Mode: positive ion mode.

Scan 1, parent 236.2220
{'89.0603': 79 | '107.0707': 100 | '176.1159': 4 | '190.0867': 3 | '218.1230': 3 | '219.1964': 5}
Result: Ion C12H30NO3+, likely [M+NH4]+ of C12H26O3; structure open. Likely class: Organooxygen compounds. Eluted at 567 s.
Structure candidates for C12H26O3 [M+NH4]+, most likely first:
- 2-(2-octoxyethoxy)ethanol, CCCCCCCCOCCOCCO, p=0.42
- 1-methoxy-3-octoxypropan-2-ol, CCCCCCCCOCC(O)COC, p=0.04
- not listed, p=0.54
Peak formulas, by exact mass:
- 219.1964 C12H27O3+ (NH3 lost)
- 107.0707 C4H11O3+ (C8H19N lost)

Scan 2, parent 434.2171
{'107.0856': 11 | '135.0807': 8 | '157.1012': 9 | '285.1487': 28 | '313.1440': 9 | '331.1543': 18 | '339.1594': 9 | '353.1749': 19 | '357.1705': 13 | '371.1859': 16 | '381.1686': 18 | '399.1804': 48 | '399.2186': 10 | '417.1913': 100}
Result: Ion C23H32NO7+, likely [M+NH4]+ of C23H28O7; structure open. Eluted at 463 s.
Peak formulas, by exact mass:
- 417.1913 C23H29O7+ (NH3 lost)
- 399.1804 C23H27O6+ (H2O + NH3 lost)
- 371.1859 C22H27O5+ (CH5NO2 lost)
- 357.1705 C21H25O5+ (C2H7NO2 lost)
- 353.1749 C22H25O4+ (CH7NO3 lost)
- 339.1594 C21H23O4+ (C2H9NO3 lost)
- 331.1543 C19H23O5+ (C4H9NO2 lost)
- 313.1440 C19H21O4+ (C4H11NO3 lost)
- 285.1487 C18H21O3+ (C5H11NO4 lost)
- 157.1012 C12H13+
- 135.0807 C9H11O+
- 107.0856 C8H11+

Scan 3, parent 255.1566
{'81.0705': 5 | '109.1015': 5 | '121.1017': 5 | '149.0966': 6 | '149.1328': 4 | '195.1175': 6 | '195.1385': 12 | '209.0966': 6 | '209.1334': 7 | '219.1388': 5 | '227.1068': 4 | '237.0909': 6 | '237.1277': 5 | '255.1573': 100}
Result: Ion C12H24NaO4+, likely [M+Na]+ of C12H24O4; structure open. Another ion of the same compound would help confirm this. Eluted at 512 s.
Peak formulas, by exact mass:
- 255.1573 C12H24NaO4+ (precursor)
- 195.1385 C12H19O2+ (H5NaO2 lost)
- 149.1328 C11H17+ (CH7NaO4 lost)
- 149.0966 C10H13O+ (C2H11NaO3 lost)
- 121.1017 C9H13+ (C3H11NaO4 lost)
- 109.1015 C8H13+ (C4H11NaO4 lost)
- 81.0705 C6H9+ (C6H15NaO4 lost)

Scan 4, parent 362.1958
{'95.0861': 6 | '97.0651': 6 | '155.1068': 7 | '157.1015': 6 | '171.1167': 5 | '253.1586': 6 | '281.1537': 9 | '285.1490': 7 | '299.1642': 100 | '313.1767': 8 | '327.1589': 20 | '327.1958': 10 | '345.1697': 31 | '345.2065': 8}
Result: Ion C20H28NO5+, likely [M+NH4]+ of C20H24O5; structure open. Eluted at 544 s.
Peak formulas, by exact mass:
- 345.1697 C20H25O5+ (NH3 lost)
- 299.1642 C19H23O3+ (CH5NO2 lost)
- 285.1490 C18H21O3+ (C2H7NO2 lost)
- 281.1537 C19H21O2+ (CH7NO3 lost)
- 253.1586 C18H21O+ (C2H7NO4 lost)
- 171.1167 C13H15+ (C7H13NO5 lost)
- 157.1015 C12H13+
- 155.1068 C9H15O2+
- 97.0651 C6H9O+
- 95.0861 C7H11+

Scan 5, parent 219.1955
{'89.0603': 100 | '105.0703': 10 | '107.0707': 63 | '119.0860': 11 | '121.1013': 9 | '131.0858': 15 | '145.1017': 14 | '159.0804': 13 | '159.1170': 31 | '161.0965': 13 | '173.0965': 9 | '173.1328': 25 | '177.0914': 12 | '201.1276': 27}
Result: Ion C12H27O3+, likely [M+H]+ of C12H26O3; structure open. Eluted at 567 s.
Peak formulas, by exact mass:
- 121.1013 C9H13+ (C3H14O3 lost)
- 107.0707 C4H11O3+ (C8H16 lost)

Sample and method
Source given for the study: environmental samples
Instrument: Q Exactive
Preparation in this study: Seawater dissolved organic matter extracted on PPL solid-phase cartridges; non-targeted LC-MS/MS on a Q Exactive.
Extract: PPL solid-phase extraction
Material: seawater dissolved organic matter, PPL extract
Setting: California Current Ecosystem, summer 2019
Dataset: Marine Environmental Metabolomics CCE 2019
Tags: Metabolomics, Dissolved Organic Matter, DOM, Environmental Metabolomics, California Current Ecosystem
